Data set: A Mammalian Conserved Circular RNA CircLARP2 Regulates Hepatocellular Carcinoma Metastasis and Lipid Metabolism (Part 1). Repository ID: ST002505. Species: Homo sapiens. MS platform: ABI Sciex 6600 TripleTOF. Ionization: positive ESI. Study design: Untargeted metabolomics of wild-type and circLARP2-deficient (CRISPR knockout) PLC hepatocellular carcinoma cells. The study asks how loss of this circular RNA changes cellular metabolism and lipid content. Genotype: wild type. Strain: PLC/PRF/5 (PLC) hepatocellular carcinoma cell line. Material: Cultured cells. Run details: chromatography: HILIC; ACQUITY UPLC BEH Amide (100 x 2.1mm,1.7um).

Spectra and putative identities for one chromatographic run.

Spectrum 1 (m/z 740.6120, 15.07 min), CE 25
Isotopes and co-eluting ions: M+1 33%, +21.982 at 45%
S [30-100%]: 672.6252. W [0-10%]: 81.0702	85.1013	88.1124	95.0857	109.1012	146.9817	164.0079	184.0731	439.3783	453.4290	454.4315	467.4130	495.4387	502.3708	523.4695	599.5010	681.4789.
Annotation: Unassigned.

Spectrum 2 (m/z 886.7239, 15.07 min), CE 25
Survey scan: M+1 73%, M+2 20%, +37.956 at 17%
S [30-100%]: 184.0729 [C5H15NO4P+]. W [0-10%]: 86.0968	124.9995	292.2989	790.5567	858.5311	886.7226 [precursor].
Annotation: [M+H]+ of PC 43:1, C51H100NO8P (rule-based lipid annotation). Sum composition; the individual chains are not resolved.

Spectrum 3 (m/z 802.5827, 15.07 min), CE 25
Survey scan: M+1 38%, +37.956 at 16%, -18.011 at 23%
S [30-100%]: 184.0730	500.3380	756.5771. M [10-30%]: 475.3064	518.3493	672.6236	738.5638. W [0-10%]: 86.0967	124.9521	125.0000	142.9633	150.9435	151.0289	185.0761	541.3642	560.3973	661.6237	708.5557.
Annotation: No confident match or formula.

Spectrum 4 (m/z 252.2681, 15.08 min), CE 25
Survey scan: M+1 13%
S [30-100%]: 252.2680 [precursor]. W [0-10%]: 80.9482	81.0703 [C6H9+]	83.0857 [C6H11+]	93.0698 [C7H9+]	95.0857 [C7H11+]	97.1011 [C7H13+]	107.0853 [C8H11+]	109.1015 [C8H13+]	113.0956	121.1010 [C9H13+]	122.1042	123.1166 [C9H15+]	136.0837	192.1828	216.1819	234.1497	234.1926.
Annotation: Ion formula C17H34N+; adduct and structure open.

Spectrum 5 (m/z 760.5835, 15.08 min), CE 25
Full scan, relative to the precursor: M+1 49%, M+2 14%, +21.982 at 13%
S [30-100%]: 184.0729 [C5H15NO4P+]. W [0-10%]: 86.0969	124.9998	760.5770 [precursor].
Annotation: Ion C42H83NO8P+, likely [M+H]+ of C42H82NO8P; structure open. Class: Glycerophospholipids.

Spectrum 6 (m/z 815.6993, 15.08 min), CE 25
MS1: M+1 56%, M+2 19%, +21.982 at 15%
S [30-100%]: 184.0729 [C5H15NO4P+]. W [0-10%]: 86.0968	124.9998	185.0764.
Annotation: Ion C47H96N2O6P+, likely [M+H]+ of C47H95N2O6P; structure open.

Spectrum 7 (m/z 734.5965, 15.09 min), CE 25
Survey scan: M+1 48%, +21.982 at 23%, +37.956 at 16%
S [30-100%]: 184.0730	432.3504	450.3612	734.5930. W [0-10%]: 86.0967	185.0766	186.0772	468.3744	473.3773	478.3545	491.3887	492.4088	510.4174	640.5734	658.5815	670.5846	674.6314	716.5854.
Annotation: No confident match or formula.

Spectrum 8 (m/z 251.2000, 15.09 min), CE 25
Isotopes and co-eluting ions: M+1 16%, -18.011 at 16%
S [30-100%]: 251.2001 [precursor]. M [10-30%]: 95.0858 [C7H11+]	121.1011 [C9H13+]	135.0803 [C9H11O+]	215.1793 [C16H23+ (loss of 2 H2O)]	233.1896 [C16H25O+ (loss of H2O)]. W [0-10%]: 79.0547 [C6H7+]	81.0703 [C6H9+]	93.0702 [C7H9+]	97.0651 [C6H9O+]	107.0857 [C8H11+]	109.1014 [C8H13+]	113.0962 [C7H13O+]	119.0855 [C9H11+]	127.1118 [C8H15O+]	133.1010 [C10H13+]	135.1167 [C10H15+]	149.1323 [C11H17+].
Annotation: Ion formula C16H27O2+; adduct and structure open.

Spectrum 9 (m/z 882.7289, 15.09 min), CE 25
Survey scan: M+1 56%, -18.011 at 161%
S [30-100%]: 184.0729 [C5H15NO4P+]. W [0-10%]: 86.0967	124.9998	146.9806	699.6208	741.6691	823.6232	882.7234 [precursor].
Annotation: [M+H]+ of PC O-44:3, C52H100NO7P (rule-based lipid annotation). Only the total of carbons and double bonds is known.

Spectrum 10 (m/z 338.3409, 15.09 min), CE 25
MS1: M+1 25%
S [30-100%]: 338.3412 [precursor]. M [10-30%]: 81.0703 [C6H9+]	83.0860 [C6H11+]	95.0858 [C7H11+]	97.1014 [C7H13+]	111.1169 [C8H15+]	303.3039	321.3145 [C22H41O+ (loss of NH3)]. W [0-10%]: 100.0763 [C5H10NO+]	109.1015 [C8H13+]	114.0915 [C6H12NO+]	121.1012 [C9H13+]	123.1162 [C9H15+]	125.1326 [C9H17+]	128.1069 [C7H14NO+]	135.1170 [C10H15+]	149.1327 [C11H17+]	163.1474 [C12H19+].
Annotation: Ion formula C22H44NO+; adduct and structure open. Possibly formed in the source.

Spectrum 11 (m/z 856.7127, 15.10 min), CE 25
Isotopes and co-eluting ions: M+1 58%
S [30-100%]: 184.0729 [C5H15NO4P+]. W [0-10%]: 86.0968	102.1280	124.9996	715.6589 [C47H87O4+]	856.7139 [precursor].
Annotation: [M+H]+ of PC O-42:2, C50H98NO7P (rule-based lipid annotation).

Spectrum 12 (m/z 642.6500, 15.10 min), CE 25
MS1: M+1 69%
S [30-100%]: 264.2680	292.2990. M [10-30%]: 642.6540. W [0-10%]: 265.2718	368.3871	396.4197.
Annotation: Unknown.

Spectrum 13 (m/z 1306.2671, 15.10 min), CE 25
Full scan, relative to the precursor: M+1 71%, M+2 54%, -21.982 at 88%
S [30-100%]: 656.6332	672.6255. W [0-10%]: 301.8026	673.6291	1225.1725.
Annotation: Unknown.

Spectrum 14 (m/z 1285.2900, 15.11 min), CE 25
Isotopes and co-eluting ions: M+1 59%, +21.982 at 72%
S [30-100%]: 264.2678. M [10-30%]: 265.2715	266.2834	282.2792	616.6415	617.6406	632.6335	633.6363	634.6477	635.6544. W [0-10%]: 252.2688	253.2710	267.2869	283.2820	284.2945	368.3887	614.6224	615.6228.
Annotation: Not annotated.

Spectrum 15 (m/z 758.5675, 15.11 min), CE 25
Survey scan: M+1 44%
S [30-100%]: 184.0729 [C5H15NO4P+]. W [0-10%]: 86.0968	264.2685	299.0605	359.0259	501.3419	502.3468	673.6287	740.5606	758.5670 [precursor].
Annotation: Lipid: PC 34:2 (C42H80NO8P, [M+H]+). Only the total of carbons and double bonds is known.

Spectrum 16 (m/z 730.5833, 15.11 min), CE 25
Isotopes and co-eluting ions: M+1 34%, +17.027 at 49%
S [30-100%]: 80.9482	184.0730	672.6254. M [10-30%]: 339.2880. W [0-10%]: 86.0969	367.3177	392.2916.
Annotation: No annotation.

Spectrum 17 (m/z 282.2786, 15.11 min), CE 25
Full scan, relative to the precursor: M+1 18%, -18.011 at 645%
S [30-100%]: 282.2784 [precursor]. W [0-10%]: 81.0702 [C6H9+]	83.0861 [C6H11+]	93.0700 [C7H9+]	95.0858 [C7H11+]	97.1017 [C7H13+]	107.0854 [C8H11+]	109.1012 [C8H13+]	121.1009 [C9H13+]	135.1164 [C10H15+]	247.2413 [C18H31+ (loss of H2O + NH3)]	252.2683 [C17H34N+ (loss of CH2O)]	264.2681 [C18H34N+ (loss of H2O)]	265.2523 [C18H33O+ (loss of NH3)].
Annotation: Ion formula C18H36NO+; adduct and structure open.

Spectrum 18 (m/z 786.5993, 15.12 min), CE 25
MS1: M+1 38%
S [30-100%]: 184.0729 [C5H15NO4P+]. W [0-10%]: 86.0968	124.9997	740.5961	786.5995 [precursor].
Annotation: Ion formula C44H85NO8P+; adduct and structure open.

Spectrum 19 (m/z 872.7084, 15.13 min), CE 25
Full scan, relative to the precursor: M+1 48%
S [30-100%]: 184.0729 [C5H15NO4P+]. W [0-10%]: 86.0969	124.9997	872.7100 [precursor].
Annotation: Ion C50H99NO8P+, likely [M+H]+ of C50H98NO8P; structure open.

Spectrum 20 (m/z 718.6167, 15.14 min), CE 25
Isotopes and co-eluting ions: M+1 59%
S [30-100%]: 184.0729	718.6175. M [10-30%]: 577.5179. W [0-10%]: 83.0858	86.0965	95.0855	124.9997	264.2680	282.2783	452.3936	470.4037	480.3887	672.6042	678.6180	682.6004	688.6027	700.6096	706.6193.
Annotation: Unknown.

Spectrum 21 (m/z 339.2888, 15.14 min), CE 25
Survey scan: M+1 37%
S [30-100%]: 339.2888 [precursor]. M [10-30%]: 81.0702 [C6H9+]	83.0859 [C6H11+]	95.0859 [C7H11+]	97.1014 [C7H13+]. W [0-10%]: 97.0650 [C6H9O+]	107.0856 [C8H11+]	109.1012 [C8H13+]	111.1171 [C8H15+]	121.1011 [C9H13+]	123.1166 [C9H15+]	125.0960 [C8H13O+]	135.1167 [C10H15+]	149.1325 [C11H17+]	265.2521 [C18H33O+ (loss of C3H6O2)]	279.2312 [C18H31O2+ (loss of C3H8O)]	304.3078	322.3185.
Annotation: Ion formula C21H39O3+; adduct and structure open. Class: Glycerolipids. Possibly formed in the source.

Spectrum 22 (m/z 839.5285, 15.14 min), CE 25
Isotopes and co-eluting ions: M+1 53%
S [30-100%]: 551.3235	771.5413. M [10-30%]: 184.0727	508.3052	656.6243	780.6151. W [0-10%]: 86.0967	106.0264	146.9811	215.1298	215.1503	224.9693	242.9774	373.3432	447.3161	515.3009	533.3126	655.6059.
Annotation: No confident match or formula.

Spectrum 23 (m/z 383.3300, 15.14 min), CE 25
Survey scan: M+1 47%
S [30-100%]: 383.3299 [precursor]. W [0-10%]: 81.0703 [C6H9+]	83.0856 [C6H11+]	85.1012 [C6H13+]	95.0857 [C7H11+]	97.1013 [C7H13+]	109.1008 [C8H13+]	123.1161 [C9H15+]	127.1111 [C8H15O+]	135.1168 [C10H15+]	157.1011 [C12H13+]	163.1485 [C12H19+]	175.1116 [C12H15O+]	247.2419 [C18H31+]	301.7961	327.0770	345.7471	365.3211 [C27H41+ (loss of H2O)].
Annotation: Ion formula C27H43O+; adduct and structure open.
Chance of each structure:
  3,5-cholestadien-7-one, CC(C)CCCC(C)C1CCC2C3C(=O)C=C4C=CCCC4(C)C3CCC12C as [M+H]+ 15%
  Cholest-4,6-Dien-3-One, CC(C)CCCC(C)C1CCC2C3C=CC4=CC(=O)CCC4(C)C3CCC12C as [M+H]+ 15%
  CC(C)CCCC(C)C1CCC2C3C(C=O)=C4C=CCCC4(C)C3CCC12C as [M+H]+ 4%
  7-Oxocholesterol, CC(C)CCCC(C)C1CCC2C3C(=O)C=C4CC(O)CCC4(C)C3CCC12C as [M+H-H2O]+ 4%
  other 62%

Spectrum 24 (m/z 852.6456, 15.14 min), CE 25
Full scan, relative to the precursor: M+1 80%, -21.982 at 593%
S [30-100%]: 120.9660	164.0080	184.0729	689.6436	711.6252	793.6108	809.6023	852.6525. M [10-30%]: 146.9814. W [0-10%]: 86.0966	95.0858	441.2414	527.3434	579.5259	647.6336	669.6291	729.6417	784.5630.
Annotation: No confident match or formula.

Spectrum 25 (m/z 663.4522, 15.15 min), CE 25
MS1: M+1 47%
S [30-100%]: 495.2648 [C30H40O4P+]	551.3273 [C34H48O4P+]	607.3897 [C38H56O4P+ (loss of C4H8)]. M [10-30%]: 439.2022	663.4530 [precursor]. W [0-10%]: 264.2669	265.2717	293.3021	383.1389	611.3837	645.6381.
Annotation: [M+H]+, C42H63O4P, CC(C)(C)c1ccc(OP(=O)(Oc2ccc(C(C)(C)C)cc2C(C)(C)C)Oc2ccc(C(C)(C)C)cc2C(C)(C)C)c(C(C)(C)C)c1, Tris(2,4-di-tert-butylphenyl)phosphate [level 2] Isomers are not excluded.

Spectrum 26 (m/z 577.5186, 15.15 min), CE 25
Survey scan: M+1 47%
S [30-100%]: 577.5164 [precursor]. M [10-30%]: 81.0703 [C6H9+]	83.0859 [C6H11+]	95.0858 [C7H11+]	97.1014 [C7H13+]	109.1013 [C8H13+]. W [0-10%]: 85.1015 [C6H13+]	107.0855 [C8H11+]	111.1168 [C8H15+]	121.1011 [C9H13+]	123.1168 [C9H15+]	135.1167 [C10H15+]	137.1324 [C10H17+]	149.1324 [C11H17+]	151.1480 [C11H19+]	239.2368 [C16H31O+]	247.2411	265.2517.
Annotation: Ion formula C37H69O4+; adduct and structure open.

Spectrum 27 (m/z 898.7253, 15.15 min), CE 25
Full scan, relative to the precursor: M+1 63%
S [30-100%]: 184.0729 [C5H15NO4P+]. W [0-10%]: 86.0967	125.0000	898.7274 [precursor].
Annotation: Ion C52H101NO8P+, likely [M+H]+ of C52H100NO8P; structure open.

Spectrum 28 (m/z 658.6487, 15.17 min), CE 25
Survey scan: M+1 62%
S [30-100%]: 262.2523 [C18H32N+]	264.2679 [C18H34N+]	290.2834	658.6467 [precursor]. M [10-30%]: 252.2679 [C17H34N+]	282.2785 [C18H36NO+]	292.2990	308.2938	640.6359. W [0-10%]: 95.0857	133.0855	250.2520	278.2838 [C19H36N+]	280.2628	280.2988	310.3096	368.3856	628.6365.
Annotation: Lipid: Cer 44:2;O2 (C44H85NO3, [M+H-H2O]+).

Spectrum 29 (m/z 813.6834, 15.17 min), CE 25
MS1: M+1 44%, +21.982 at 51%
S [30-100%]: 184.0729 [C5H15NO4P+]. W [0-10%]: 86.0968	125.0002	207.9976	264.2686	813.6776 [precursor].
Annotation: [M+H]+ of SM 42:2;O2, C47H93N2O6P (rule-based lipid annotation).
